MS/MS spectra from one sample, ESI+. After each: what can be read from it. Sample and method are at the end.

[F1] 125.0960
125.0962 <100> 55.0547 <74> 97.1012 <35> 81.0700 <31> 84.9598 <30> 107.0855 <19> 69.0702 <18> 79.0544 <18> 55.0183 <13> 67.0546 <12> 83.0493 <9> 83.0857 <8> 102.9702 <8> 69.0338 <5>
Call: Composition C8H13O+; not identified further. May be an in-source fragment. Estimated probability 1.00. tR 2.9 min.
Peak assignments: m/z 55.0183 C3H3O+ (C5H10 lost); m/z 55.0547 C4H7+ (C4H6O lost); m/z 67.0546 C5H7+ (C3H6O lost); m/z 69.0338 C4H5O+ (C4H8 lost); m/z 69.0702 C5H9+ (C3H4O lost); m/z 79.0544 C6H7+ (C2H6O lost); m/z 81.0700 C6H9+ (C2H4O lost); m/z 83.0493 C5H7O+ (C3H6 lost); m/z 83.0857 C6H11+ (C2H2O lost); m/z 97.1012 C7H13+ (CO lost); m/z 107.0855 C8H11+ (H2O lost); m/z 125.0962 C8H13O+ (precursor)

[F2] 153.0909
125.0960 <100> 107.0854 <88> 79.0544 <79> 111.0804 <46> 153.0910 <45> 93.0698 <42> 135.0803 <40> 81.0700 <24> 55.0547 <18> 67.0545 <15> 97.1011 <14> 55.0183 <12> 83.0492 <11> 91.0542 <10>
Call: Composition C9H13O2+; not identified further. May be an in-source fragment. Estimated probability 1.00. tR 2.9 min.
Peak assignments: m/z 55.0183 C3H3O+ (C6H10O lost); m/z 55.0547 C4H7+ (C5H6O2 lost); m/z 67.0545 C5H7+ (C4H6O2 lost); m/z 79.0544 C6H7+ (C3H6O2 lost); m/z 81.0700 C6H9+ (C3H4O2 lost); m/z 83.0492 C5H7O+ (C4H6O lost); m/z 91.0542 C7H7+ (C2H6O2 lost); m/z 93.0698 C7H9+ (C2H4O2 lost); m/z 97.1011 C7H13+ (C2O2 lost); m/z 107.0854 C8H11+ (CH2O2 lost); m/z 111.0804 C7H11O+ (C2H2O lost); m/z 125.0960 C8H13O+ (CO lost); m/z 135.0803 C9H11O+ (H2O lost); m/z 153.0910 C9H13O2+ (precursor)

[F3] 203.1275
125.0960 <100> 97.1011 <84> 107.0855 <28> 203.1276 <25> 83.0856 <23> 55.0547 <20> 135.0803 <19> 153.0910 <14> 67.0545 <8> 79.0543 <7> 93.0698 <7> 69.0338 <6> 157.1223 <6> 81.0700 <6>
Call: C10H19O4+; most likely C10H18O4 as [M+H]+. No structure assigned. Estimated probability 0.99. tR 2.9 min.
Peak assignments: m/z 55.0547 C4H7+; m/z 67.0545 C5H7+; m/z 69.0338 C4H5O+; m/z 79.0543 C6H7+; m/z 81.0700 C6H9+; m/z 83.0856 C6H11+; m/z 93.0698 C7H9+; m/z 97.1011 C7H13+; m/z 107.0855 C8H11+ (C2H8O4 lost); m/z 125.0960 C8H13O+ (C2H6O3 lost); m/z 135.0803 C9H11O+ (CH8O3 lost); m/z 153.0910 C9H13O2+ (CH6O2 lost); m/z 157.1223 C9H17O2+ (CH2O2 lost); m/z 203.1276 C10H19O4+ (precursor)
Chance of each structure for C10H18O4 [M+H]+: 59% COC(=O)CCCCCCCC(=O)O; 9% Sebacic acid, O=C(O)CCCCCCCCC(=O)O; 32% not listed

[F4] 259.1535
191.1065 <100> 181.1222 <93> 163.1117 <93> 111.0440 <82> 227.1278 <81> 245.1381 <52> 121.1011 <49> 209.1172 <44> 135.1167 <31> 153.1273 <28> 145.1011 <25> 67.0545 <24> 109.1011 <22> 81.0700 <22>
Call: C13H23O5+; most likely C13H22O5 as [M+H]+. No structure assigned. Estimated probability 0.99. tR 2.9 min.
Peak assignments: m/z 67.0545 C5H7+; m/z 81.0700 C6H9+; m/z 109.1011 C8H13+; m/z 111.0440 C6H7O2+; m/z 121.1011 C9H13+; m/z 135.1167 C10H15+; m/z 145.1011 C11H13+; m/z 153.1273 C10H17O+; m/z 163.1117 C11H15O+ (C2H8O4 lost); m/z 181.1222 C11H17O2+ (C2H6O3 lost); m/z 191.1065 C12H15O2+ (CH8O3 lost); m/z 209.1172 C12H17O3+ (CH6O2 lost); m/z 227.1278 C12H19O4+ (CH4O lost); m/z 245.1381 C12H21O5+ (CH2 lost)

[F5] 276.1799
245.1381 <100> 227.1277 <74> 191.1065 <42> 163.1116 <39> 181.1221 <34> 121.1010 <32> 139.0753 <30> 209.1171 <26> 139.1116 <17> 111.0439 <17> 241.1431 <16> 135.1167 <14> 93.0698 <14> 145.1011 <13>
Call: C13H26NO5+; most likely C13H22O5 as [M+NH4]+. No structure assigned. Estimated probability 0.95. tR 3.0 min.
Peak assignments: m/z 93.0698 C7H9+; m/z 111.0439 C6H7O2+; m/z 121.1010 C9H13+; m/z 135.1167 C10H15+; m/z 139.0753 C8H11O2+; m/z 139.1116 C9H15O+; m/z 145.1011 C11H13+; m/z 163.1116 C11H15O+; m/z 181.1221 C11H17O2+ (C2H9NO3 lost); m/z 191.1065 C12H15O2+ (CH11NO3 lost); m/z 209.1171 C12H17O3+ (CH9NO2 lost); m/z 227.1277 C12H19O4+ (CH7NO lost); m/z 241.1431 C13H21O4+ (H2O + NH3 lost); m/z 245.1381 C12H21O5+ (CH5N lost)

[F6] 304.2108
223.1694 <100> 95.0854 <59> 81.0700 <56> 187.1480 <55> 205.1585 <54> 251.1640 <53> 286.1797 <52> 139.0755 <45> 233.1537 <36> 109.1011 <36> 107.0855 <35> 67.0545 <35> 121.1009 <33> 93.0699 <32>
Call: C15H30NO5+; most likely C15H26O5 as [M+NH4]+. No structure assigned. Estimated probability 0.93. tR 3.0 min.
Peak assignments: m/z 67.0545 C5H7+; m/z 81.0700 C6H9+; m/z 93.0699 C7H9+; m/z 95.0854 C7H11+; m/z 107.0855 C8H11+; m/z 109.1011 C8H13+; m/z 121.1009 C9H13+; m/z 139.0755 C8H11O2+; m/z 187.1480 C14H19+; m/z 205.1585 C14H21O+ (CH9NO4 lost); m/z 223.1694 C14H23O2+ (CH7NO3 lost); m/z 233.1537 C15H21O2+ (H9NO3 lost); m/z 251.1640 C15H23O3+ (2 H2O + NH3 lost)

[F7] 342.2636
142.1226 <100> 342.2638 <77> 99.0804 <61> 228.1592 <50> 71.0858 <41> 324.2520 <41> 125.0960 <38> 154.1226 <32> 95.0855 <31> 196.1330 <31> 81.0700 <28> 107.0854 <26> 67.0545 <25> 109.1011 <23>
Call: Tentative composition C19H36NO4+. Estimated probability 0.89. tR 3.0 min.
Peak assignments: m/z 67.0545 C5H7+; m/z 71.0858 C5H11+; m/z 81.0700 C6H9+; m/z 95.0855 C7H11+; m/z 99.0804 C6H11O+; m/z 107.0854 C8H11+; m/z 109.1011 C8H13+; m/z 125.0960 C8H13O+; m/z 142.1226 C8H16NO+; m/z 154.1226 C9H16NO+; m/z 196.1330 C11H18NO2+; m/z 228.1592 C12H22NO3+; m/z 324.2520 C19H34NO3+ (H2O lost); m/z 342.2638 C19H36NO4+ (precursor)

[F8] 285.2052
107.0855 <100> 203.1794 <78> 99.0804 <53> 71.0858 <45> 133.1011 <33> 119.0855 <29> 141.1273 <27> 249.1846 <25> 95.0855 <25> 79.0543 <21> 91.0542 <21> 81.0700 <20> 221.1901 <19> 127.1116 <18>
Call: C16H29O4+; most likely C16H28O4 as [M+H]+. No structure assigned. Estimated probability 0.81. tR 3.0 min.
Peak assignments: m/z 71.0858 C5H11+; m/z 79.0543 C6H7+; m/z 81.0700 C6H9+; m/z 91.0542 C7H7+; m/z 95.0855 C7H11+; m/z 99.0804 C6H11O+; m/z 107.0855 C8H11+; m/z 119.0855 C9H11+; m/z 127.1116 C8H15O+; m/z 133.1011 C10H13+; m/z 141.1273 C9H17O+; m/z 203.1794 C15H23+ (CH6O4 lost); m/z 221.1901 C15H25O+ (CH2O2 + H2O lost); m/z 249.1846 C16H25O2+ (2 H2O lost)

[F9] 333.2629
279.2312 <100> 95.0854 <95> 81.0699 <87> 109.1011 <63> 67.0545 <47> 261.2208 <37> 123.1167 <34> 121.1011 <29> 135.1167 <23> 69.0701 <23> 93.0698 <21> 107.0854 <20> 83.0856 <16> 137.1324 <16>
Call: C18H37O5+; most likely C18H36O5 as [M+H]+. No structure assigned. Class: Fatty Acyls. Estimated probability 0.97. tR 3.0 min.
Peak assignments: m/z 67.0545 C5H7+; m/z 69.0701 C5H9+; m/z 81.0699 C6H9+; m/z 83.0856 C6H11+; m/z 93.0698 C7H9+; m/z 95.0854 C7H11+; m/z 107.0854 C8H11+; m/z 109.1011 C8H13+; m/z 121.1011 C9H13+; m/z 123.1167 C9H15+; m/z 135.1167 C10H15+; m/z 137.1324 C10H17+; m/z 261.2208 C18H29O+ (H8O4 lost); m/z 279.2312 C18H31O2+ (3 H2O lost)
Chance of each structure for C18H36O5 [M+H]+: 5% CCCCCC(O)C(O)CC(O)CCCCCCCCC(=O)O (in silico); 4% 9,10,13-trihydroxystearic acid, CCCCCC(O)CCC(O)C(O)CCCCCCCC(=O)O; 3% 9,12,13-trihydroxyoctadecanoic acid, CCCCCC(O)C(O)CCC(O)CCCCCCCC(=O)O (in silico); 88% not listed

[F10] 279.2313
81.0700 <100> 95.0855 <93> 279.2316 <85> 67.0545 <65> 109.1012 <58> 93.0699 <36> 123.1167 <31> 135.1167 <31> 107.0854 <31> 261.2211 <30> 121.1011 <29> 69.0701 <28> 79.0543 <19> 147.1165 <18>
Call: Composition C18H31O2+; not identified further. Class: Fatty Acyls. Estimated probability 1.00. May be an in-source fragment of F9. tR 3.0 min.
Peak assignments: m/z 67.0545 C5H7+; m/z 69.0701 C5H9+; m/z 79.0543 C6H7+; m/z 81.0700 C6H9+; m/z 93.0699 C7H9+; m/z 95.0855 C7H11+; m/z 107.0854 C8H11+; m/z 109.1012 C8H13+; m/z 121.1011 C9H13+; m/z 123.1167 C9H15+; m/z 135.1167 C10H15+; m/z 147.1165 C11H15+; m/z 261.2211 C18H29O+ (H2O lost); m/z 279.2316 C18H31O2+ (precursor)

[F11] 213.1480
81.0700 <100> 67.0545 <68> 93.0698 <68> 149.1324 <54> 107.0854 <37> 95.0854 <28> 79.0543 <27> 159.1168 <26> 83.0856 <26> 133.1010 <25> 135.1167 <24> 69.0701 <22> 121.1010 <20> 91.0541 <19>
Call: Composition C12H21O3+; not identified further. Estimated probability 1.00. tR 3.1 min.
Peak assignments: m/z 67.0545 C5H7+; m/z 69.0701 C5H9+; m/z 79.0543 C6H7+; m/z 81.0700 C6H9+; m/z 83.0856 C6H11+; m/z 91.0541 C7H7+; m/z 93.0698 C7H9+; m/z 95.0854 C7H11+; m/z 107.0854 C8H11+; m/z 121.1010 C9H13+ (C3H8O3 lost); m/z 133.1010 C10H13+ (C2H8O3 lost); m/z 135.1167 C10H15+ (C2H6O3 lost); m/z 149.1324 C11H17+ (CH2O2 + H2O lost); m/z 159.1168 C12H15+ (3 H2O lost)

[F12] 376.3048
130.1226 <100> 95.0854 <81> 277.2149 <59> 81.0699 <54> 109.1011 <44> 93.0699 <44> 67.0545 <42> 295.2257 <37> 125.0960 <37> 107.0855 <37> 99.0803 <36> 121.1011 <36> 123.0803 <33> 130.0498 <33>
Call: Composition C20H42NO5+; not identified further. Another ion of the same compound would help confirm this. Estimated probability 0.95. tR 3.1 min.
Peak assignments: m/z 67.0545 C5H7+; m/z 81.0699 C6H9+; m/z 93.0699 C7H9+; m/z 95.0854 C7H11+; m/z 99.0803 C6H11O+; m/z 107.0855 C8H11+; m/z 109.1011 C8H13+; m/z 121.1011 C9H13+; m/z 123.0803 C8H11O+; m/z 125.0960 C8H13O+; m/z 130.0498 C5H8NO3+; m/z 130.1226 C7H16NO+; m/z 277.2149 C18H29O2+ (C2H13NO3 lost); m/z 295.2257 C18H31O3+ (C2H11NO2 lost)

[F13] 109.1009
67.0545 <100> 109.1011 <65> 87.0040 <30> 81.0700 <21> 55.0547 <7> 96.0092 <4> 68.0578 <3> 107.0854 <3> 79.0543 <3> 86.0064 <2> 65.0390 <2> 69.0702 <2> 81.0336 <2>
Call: Composition C8H13+; not identified further. Estimated probability 1.00. tR 3.1 min.
Peak assignments: m/z 55.0547 C4H7+ (C4H6 lost); m/z 67.0545 C5H7+ (C3H6 lost); m/z 81.0700 C6H9+ (C2H4 lost); m/z 109.1011 C8H13+ (precursor)

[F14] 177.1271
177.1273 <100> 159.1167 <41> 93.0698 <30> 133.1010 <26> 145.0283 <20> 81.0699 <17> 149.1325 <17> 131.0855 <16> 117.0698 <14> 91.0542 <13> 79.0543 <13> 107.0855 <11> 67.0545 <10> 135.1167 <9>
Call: Composition C12H17O+; not identified further. Estimated probability 1.00. tR 3.1 min.
Peak assignments: m/z 67.0545 C5H7+; m/z 79.0543 C6H7+ (C6H10O lost); m/z 81.0699 C6H9+ (C6H8O lost); m/z 91.0542 C7H7+ (C5H10O lost); m/z 93.0698 C7H9+ (C5H8O lost); m/z 107.0855 C8H11+ (C4H6O lost); m/z 117.0698 C9H9+ (C3H8O lost); m/z 131.0855 C10H11+ (C2H6O lost); m/z 133.1010 C10H13+ (C2H4O lost); m/z 135.1167 C10H15+ (C2H2O lost); m/z 149.1325 C11H17+ (CO lost); m/z 159.1167 C12H15+ (H2O lost); m/z 177.1273 C12H17O+ (precursor)

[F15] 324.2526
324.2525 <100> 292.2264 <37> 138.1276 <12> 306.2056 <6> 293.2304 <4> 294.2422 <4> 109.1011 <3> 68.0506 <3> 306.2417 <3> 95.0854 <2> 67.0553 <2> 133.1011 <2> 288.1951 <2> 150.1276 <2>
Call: Composition C19H34NO3+; not identified further. Estimated probability 1.00. tR 3.1 min.
Peak assignments: m/z 95.0854 C7H11+; m/z 109.1011 C8H13+; m/z 133.1011 C10H13+; m/z 138.1276 C9H16N+; m/z 150.1276 C10H16N+; m/z 292.2264 C18H30NO2+ (CH4O lost); m/z 294.2422 C18H32NO2+ (CH2O lost); m/z 306.2417 C19H32NO2+ (H2O lost); m/z 324.2525 C19H34NO3+ (precursor)

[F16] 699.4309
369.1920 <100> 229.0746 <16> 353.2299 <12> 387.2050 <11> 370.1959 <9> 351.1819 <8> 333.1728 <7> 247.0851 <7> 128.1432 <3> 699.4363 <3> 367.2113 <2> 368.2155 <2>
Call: No confident match or formula. tR 3.1 min.

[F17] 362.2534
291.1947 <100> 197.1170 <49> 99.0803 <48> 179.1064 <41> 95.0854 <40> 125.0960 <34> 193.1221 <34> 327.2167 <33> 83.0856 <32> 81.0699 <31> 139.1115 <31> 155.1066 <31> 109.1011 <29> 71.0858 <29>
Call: C18H36NO6+; most likely C18H32O6 as [M+NH4]+. No structure assigned. Estimated probability 0.99. tR 3.1 min.
Peak assignments: m/z 71.0858 C5H11+; m/z 81.0699 C6H9+; m/z 83.0856 C6H11+; m/z 95.0854 C7H11+; m/z 99.0803 C6H11O+; m/z 109.1011 C8H13+; m/z 125.0960 C8H13O+; m/z 139.1115 C9H15O+; m/z 155.1066 C9H15O2+; m/z 179.1064 C11H15O2+; m/z 193.1221 C12H17O2+; m/z 197.1170 C11H17O3+; m/z 291.1947 C18H27O3+ (H9NO3 lost); m/z 327.2167 C18H31O5+ (H2O + NH3 lost)

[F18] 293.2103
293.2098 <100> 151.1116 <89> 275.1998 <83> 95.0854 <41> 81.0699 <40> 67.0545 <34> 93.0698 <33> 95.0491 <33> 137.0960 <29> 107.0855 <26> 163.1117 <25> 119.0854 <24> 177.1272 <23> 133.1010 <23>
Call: Composition C18H29O3+; not identified further. Class: Fatty Acyls. Estimated probability 1.00. tR 3.2 min.
Peak assignments: m/z 67.0545 C5H7+; m/z 81.0699 C6H9+; m/z 93.0698 C7H9+; m/z 95.0491 C6H7O+; m/z 95.0854 C7H11+; m/z 107.0855 C8H11+; m/z 119.0854 C9H11+; m/z 133.1010 C10H13+; m/z 137.0960 C9H13O+; m/z 151.1116 C10H15O+; m/z 163.1117 C11H15O+; m/z 177.1272 C12H17O+; m/z 275.1998 C18H27O2+ (H2O lost); m/z 293.2098 C18H29O3+ (precursor)

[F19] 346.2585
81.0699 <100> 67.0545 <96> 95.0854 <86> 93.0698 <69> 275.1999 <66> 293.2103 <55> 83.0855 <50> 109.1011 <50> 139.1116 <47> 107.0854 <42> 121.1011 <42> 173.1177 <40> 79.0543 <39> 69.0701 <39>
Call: C18H36NO5+; most likely C18H32O5 as [M+NH4]+. No structure assigned. Estimated probability 0.98. tR 3.2 min.
Peak assignments: m/z 67.0545 C5H7+; m/z 69.0701 C5H9+; m/z 79.0543 C6H7+; m/z 81.0699 C6H9+; m/z 83.0855 C6H11+; m/z 93.0698 C7H9+; m/z 95.0854 C7H11+; m/z 107.0854 C8H11+; m/z 109.1011 C8H13+; m/z 121.1011 C9H13+; m/z 139.1116 C9H15O+; m/z 173.1177 C9H17O3+; m/z 275.1999 C18H27O2+ (H9NO3 lost); m/z 293.2103 C18H29O3+ (2 H2O + NH3 lost)

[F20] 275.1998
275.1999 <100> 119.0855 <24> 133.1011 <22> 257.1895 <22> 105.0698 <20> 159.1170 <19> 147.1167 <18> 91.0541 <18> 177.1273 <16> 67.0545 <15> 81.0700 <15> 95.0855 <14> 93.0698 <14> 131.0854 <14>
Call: Composition C18H27O2+; not identified further. Class: Fatty Acyls. May be an in-source fragment. Estimated probability 1.00. Co-elutes with F18, which gives this ion as a fragment: possibly formed in the source. tR 3.2 min.
Peak assignments: m/z 67.0545 C5H7+; m/z 81.0700 C6H9+; m/z 91.0541 C7H7+; m/z 93.0698 C7H9+; m/z 95.0855 C7H11+; m/z 105.0698 C8H9+; m/z 119.0855 C9H11+; m/z 131.0854 C10H11+; m/z 133.1011 C10H13+; m/z 147.1167 C11H15+; m/z 159.1170 C12H15+; m/z 177.1273 C12H17O+ (C6H10O lost); m/z 257.1895 C18H25O+ (H2O lost); m/z 275.1999 C18H27O2+ (precursor)

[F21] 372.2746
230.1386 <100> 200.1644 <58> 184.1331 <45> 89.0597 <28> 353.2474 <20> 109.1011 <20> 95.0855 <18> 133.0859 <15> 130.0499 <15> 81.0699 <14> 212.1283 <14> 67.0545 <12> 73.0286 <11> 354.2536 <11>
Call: Composition C20H38NO5+; not identified further. Estimated probability 1.00. tR 3.2 min.
Peak assignments: m/z 67.0545 C5H7+; m/z 73.0286 C3H5O2+; m/z 81.0699 C6H9+; m/z 95.0855 C7H11+; m/z 109.1011 C8H13+; m/z 184.1331 C10H18NO2+; m/z 200.1644 C11H22NO2+; m/z 212.1283 C11H18NO3+; m/z 230.1386 C11H20NO4+

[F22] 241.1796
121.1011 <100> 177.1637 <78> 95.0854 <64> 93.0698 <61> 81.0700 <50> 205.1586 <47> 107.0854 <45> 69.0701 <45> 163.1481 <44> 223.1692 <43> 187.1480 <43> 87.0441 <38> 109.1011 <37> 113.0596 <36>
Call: Composition C14H25O3+; not identified further. Estimated probability 0.99. tR 3.2 min.
Peak assignments: m/z 69.0701 C5H9+; m/z 81.0700 C6H9+; m/z 87.0441 C4H7O2+; m/z 93.0698 C7H9+; m/z 95.0854 C7H11+; m/z 107.0854 C8H11+; m/z 109.1011 C8H13+; m/z 113.0596 C6H9O2+; m/z 121.1011 C9H13+; m/z 163.1481 C12H19+ (C2H6O3 lost); m/z 177.1637 C13H21+ (CH2O2 + H2O lost); m/z 187.1480 C14H19+ (3 H2O lost); m/z 205.1586 C14H21O+ (2 H2O lost); m/z 223.1692 C14H23O2+ (H2O lost)

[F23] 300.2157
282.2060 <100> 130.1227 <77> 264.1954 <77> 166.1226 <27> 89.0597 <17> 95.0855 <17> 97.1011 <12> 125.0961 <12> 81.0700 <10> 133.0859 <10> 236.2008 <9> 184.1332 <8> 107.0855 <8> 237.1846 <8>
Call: Composition C16H30NO4+; not identified further. Estimated probability 0.96. tR 3.2 min.
Peak assignments: m/z 81.0700 C6H9+; m/z 95.0855 C7H11+; m/z 97.1011 C7H13+; m/z 107.0855 C8H11+; m/z 125.0961 C8H13O+; m/z 130.1227 C7H16NO+; m/z 166.1226 C10H16NO+; m/z 184.1332 C10H18NO2+; m/z 236.2008 C15H26NO+ (CH2O2 + H2O lost); m/z 237.1846 C15H25O2+ (CH5NO2 lost); m/z 264.1954 C16H26NO2+ (2 H2O lost); m/z 282.2060 C16H28NO3+ (H2O lost)

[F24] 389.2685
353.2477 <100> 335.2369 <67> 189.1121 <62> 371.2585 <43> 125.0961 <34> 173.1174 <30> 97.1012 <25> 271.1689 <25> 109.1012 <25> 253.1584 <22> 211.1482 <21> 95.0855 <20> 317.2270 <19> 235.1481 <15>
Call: Composition C24H37O4+; not identified further. Class: Steroids and steroid derivatives. Estimated probability 1.00. tR 3.2 min.
Peak assignments: m/z 95.0855 C7H11+; m/z 97.1012 C7H13+; m/z 109.1012 C8H13+; m/z 125.0961 C8H13O+; m/z 173.1174 C9H17O3+; m/z 189.1121 C9H17O4+; m/z 211.1482 C16H19+; m/z 271.1689 C18H23O2+; m/z 317.2270 C24H29+ (H8O4 lost); m/z 335.2369 C24H31O+ (3 H2O lost); m/z 353.2477 C24H33O2+ (2 H2O lost); m/z 371.2585 C24H35O3+ (H2O lost)

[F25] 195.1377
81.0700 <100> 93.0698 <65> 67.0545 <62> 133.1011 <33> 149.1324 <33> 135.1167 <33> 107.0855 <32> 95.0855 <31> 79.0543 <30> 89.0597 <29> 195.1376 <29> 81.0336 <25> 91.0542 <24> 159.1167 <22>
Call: Composition C12H19O2+; not identified further. Estimated probability 1.00. tR 3.2 min.
Peak assignments: m/z 67.0545 C5H7+; m/z 79.0543 C6H7+; m/z 81.0336 C5H5O+; m/z 81.0700 C6H9+; m/z 91.0542 C7H7+; m/z 93.0698 C7H9+; m/z 95.0855 C7H11+; m/z 107.0855 C8H11+ (C4H8O2 lost); m/z 133.1011 C10H13+ (C2H6O2 lost); m/z 135.1167 C10H15+ (C2H4O2 lost); m/z 149.1324 C11H17+ (CH2O2 lost); m/z 159.1167 C12H15+ (2 H2O lost); m/z 195.1376 C12H19O2+ (precursor)

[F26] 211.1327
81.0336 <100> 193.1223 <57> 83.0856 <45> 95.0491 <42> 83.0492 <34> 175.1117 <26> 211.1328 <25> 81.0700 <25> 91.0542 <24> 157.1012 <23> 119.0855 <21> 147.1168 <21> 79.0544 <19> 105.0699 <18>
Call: Composition C12H19O3+; not identified further. Estimated probability 1.00. tR 3.2 min.
Peak assignments: m/z 79.0544 C6H7+; m/z 81.0336 C5H5O+; m/z 81.0700 C6H9+; m/z 83.0492 C5H7O+; m/z 83.0856 C6H11+; m/z 91.0542 C7H7+; m/z 95.0491 C6H7O+; m/z 105.0699 C8H9+; m/z 119.0855 C9H11+ (C3H8O3 lost); m/z 147.1168 C11H15+ (CH2O2 + H2O lost); m/z 157.1012 C12H13+ (3 H2O lost); m/z 175.1117 C12H15O+ (2 H2O lost); m/z 193.1223 C12H17O2+ (H2O lost); m/z 211.1328 C12H19O3+ (precursor)

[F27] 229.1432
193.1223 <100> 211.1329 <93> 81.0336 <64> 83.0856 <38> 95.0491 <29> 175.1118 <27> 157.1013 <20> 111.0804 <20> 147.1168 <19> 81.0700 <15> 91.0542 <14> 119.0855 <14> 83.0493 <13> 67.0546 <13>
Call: C12H21O4+; most likely C12H20O4 as [M+H]+. No structure assigned. Estimated probability 0.98. tR 3.3 min.
Peak assignments: m/z 67.0546 C5H7+; m/z 81.0336 C5H5O+; m/z 81.0700 C6H9+; m/z 83.0493 C5H7O+; m/z 83.0856 C6H11+; m/z 91.0542 C7H7+; m/z 95.0491 C6H7O+; m/z 111.0804 C7H11O+; m/z 119.0855 C9H11+; m/z 147.1168 C11H15+ (CH6O4 lost); m/z 157.1013 C12H13+ (H8O4 lost); m/z 175.1118 C12H15O+ (3 H2O lost); m/z 193.1223 C12H17O2+ (2 H2O lost); m/z 211.1329 C12H19O3+ (H2O lost)
Chance of each structure for C12H20O4 [M+H]+: 18% 9,12-Dioxo-dodecanoic acid, O=CCCC(=O)CCCCCCCC(=O)O; 4% 7-(3-hydroxy-6-oxabicyclo[3.1.0]hexan-2-yl)heptanoic acid, O=C(O)CCCCCCC1C(O)CC2OC21; 78% not listed

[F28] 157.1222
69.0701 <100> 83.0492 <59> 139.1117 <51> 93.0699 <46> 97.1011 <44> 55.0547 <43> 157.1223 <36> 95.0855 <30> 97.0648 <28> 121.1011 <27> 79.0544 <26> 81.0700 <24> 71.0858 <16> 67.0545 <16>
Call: C9H17O2+; most likely C9H16O2 as [M+H]+. No structure assigned. Estimated probability 0.96. tR 3.3 min.
Peak assignments: m/z 55.0547 C4H7+; m/z 67.0545 C5H7+ (C4H10O2 lost); m/z 69.0701 C5H9+ (C4H8O2 lost); m/z 71.0858 C5H11+ (C4H6O2 lost); m/z 79.0544 C6H7+ (C3H10O2 lost); m/z 81.0700 C6H9+ (C3H8O2 lost); m/z 83.0492 C5H7O+ (C4H10O lost); m/z 93.0699 C7H9+ (C2H8O2 lost); m/z 95.0855 C7H11+ (C2H6O2 lost); m/z 97.0648 C6H9O+ (C3H8O lost); m/z 97.1011 C7H13+ (C2H4O2 lost); m/z 121.1011 C9H13+ (2 H2O lost); m/z 139.1117 C9H15O+ (H2O lost); m/z 157.1223 C9H17O2+ (precursor)

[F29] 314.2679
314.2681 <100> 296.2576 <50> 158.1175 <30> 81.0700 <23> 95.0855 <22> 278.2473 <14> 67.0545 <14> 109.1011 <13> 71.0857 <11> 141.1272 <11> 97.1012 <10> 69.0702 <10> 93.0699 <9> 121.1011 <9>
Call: Composition C18H36NO3+; not identified further. Estimated probability 1.00. tR 3.3 min.
Peak assignments: m/z 67.0545 C5H7+; m/z 69.0702 C5H9+; m/z 71.0857 C5H11+; m/z 81.0700 C6H9+; m/z 93.0699 C7H9+; m/z 95.0855 C7H11+; m/z 97.1012 C7H13+; m/z 109.1011 C8H13+; m/z 121.1011 C9H13+; m/z 141.1272 C9H17O+; m/z 158.1175 C8H16NO2+; m/z 278.2473 C18H32NO+ (2 H2O lost); m/z 296.2576 C18H34NO2+ (H2O lost); m/z 314.2681 C18H36NO3+ (precursor)

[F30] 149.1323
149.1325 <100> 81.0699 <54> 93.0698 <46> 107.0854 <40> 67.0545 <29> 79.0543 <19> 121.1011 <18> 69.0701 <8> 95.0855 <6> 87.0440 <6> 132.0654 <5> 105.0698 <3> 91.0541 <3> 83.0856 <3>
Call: Composition C11H17+; not identified further. Estimated probability 1.00. tR 3.3 min.
Peak assignments: m/z 67.0545 C5H7+ (C6H10 lost); m/z 69.0701 C5H9+ (C6H8 lost); m/z 79.0543 C6H7+ (C5H10 lost); m/z 81.0699 C6H9+ (C5H8 lost); m/z 83.0856 C6H11+ (C5H6 lost); m/z 91.0541 C7H7+ (C4H10 lost); m/z 93.0698 C7H9+ (C4H8 lost); m/z 95.0855 C7H11+ (C4H6 lost); m/z 105.0698 C8H9+ (C3H8 lost); m/z 107.0854 C8H11+ (C3H6 lost); m/z 121.1011 C9H13+ (C2H4 lost); m/z 149.1325 C11H17+ (precursor)

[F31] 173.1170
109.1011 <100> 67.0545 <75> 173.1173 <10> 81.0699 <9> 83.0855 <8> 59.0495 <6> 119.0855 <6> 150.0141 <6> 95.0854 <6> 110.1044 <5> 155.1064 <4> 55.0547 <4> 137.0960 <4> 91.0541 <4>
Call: Composition C9H17O3+; not identified further. Estimated probability 1.00. tR 3.3 min.
Peak assignments: m/z 59.0495 C3H7O+; m/z 67.0545 C5H7+; m/z 81.0699 C6H9+ (C3H8O3 lost); m/z 83.0855 C6H11+ (C3H6O3 lost); m/z 95.0854 C7H11+ (C2H6O3 lost); m/z 109.1011 C8H13+ (CH2O2 + H2O lost); m/z 119.0855 C9H11+ (3 H2O lost); m/z 155.1064 C9H15O2+ (H2O lost); m/z 173.1173 C9H17O3+ (precursor)

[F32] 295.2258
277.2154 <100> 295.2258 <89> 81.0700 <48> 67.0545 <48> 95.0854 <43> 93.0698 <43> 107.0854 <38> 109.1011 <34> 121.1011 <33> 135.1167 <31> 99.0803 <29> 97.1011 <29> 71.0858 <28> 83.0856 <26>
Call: Composition C18H31O3+; not identified further. Estimated probability 1.00. tR 3.3 min.
Peak assignments: m/z 67.0545 C5H7+; m/z 71.0858 C5H11+; m/z 81.0700 C6H9+; m/z 83.0856 C6H11+; m/z 93.0698 C7H9+; m/z 95.0854 C7H11+; m/z 97.1011 C7H13+; m/z 99.0803 C6H11O+; m/z 107.0854 C8H11+; m/z 109.1011 C8H13+; m/z 121.1011 C9H13+; m/z 135.1167 C10H15+; m/z 277.2154 C18H29O2+ (H2O lost); m/z 295.2258 C18H31O3+ (precursor)

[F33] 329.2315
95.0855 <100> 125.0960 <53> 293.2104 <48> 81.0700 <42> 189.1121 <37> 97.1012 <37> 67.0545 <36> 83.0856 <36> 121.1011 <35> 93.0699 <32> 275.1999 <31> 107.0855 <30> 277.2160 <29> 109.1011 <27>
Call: C18H33O5+; most likely C18H32O5 as [M+H]+. No structure assigned. Estimated probability 0.89. tR 3.3 min.
Peak assignments: m/z 67.0545 C5H7+; m/z 81.0700 C6H9+; m/z 83.0856 C6H11+; m/z 93.0699 C7H9+; m/z 95.0855 C7H11+; m/z 97.1012 C7H13+; m/z 107.0855 C8H11+; m/z 109.1011 C8H13+; m/z 121.1011 C9H13+; m/z 125.0960 C8H13O+; m/z 189.1121 C9H17O4+; m/z 275.1999 C18H27O2+ (3 H2O lost); m/z 293.2104 C18H29O3+ (2 H2O lost)

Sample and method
Source given for the study: environmental samples
Acquired on: Q Exactive
Preparation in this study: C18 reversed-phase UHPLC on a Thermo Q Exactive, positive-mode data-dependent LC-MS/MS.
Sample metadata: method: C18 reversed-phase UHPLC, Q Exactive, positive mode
Title: EMP 500 Metabolomics
Accession: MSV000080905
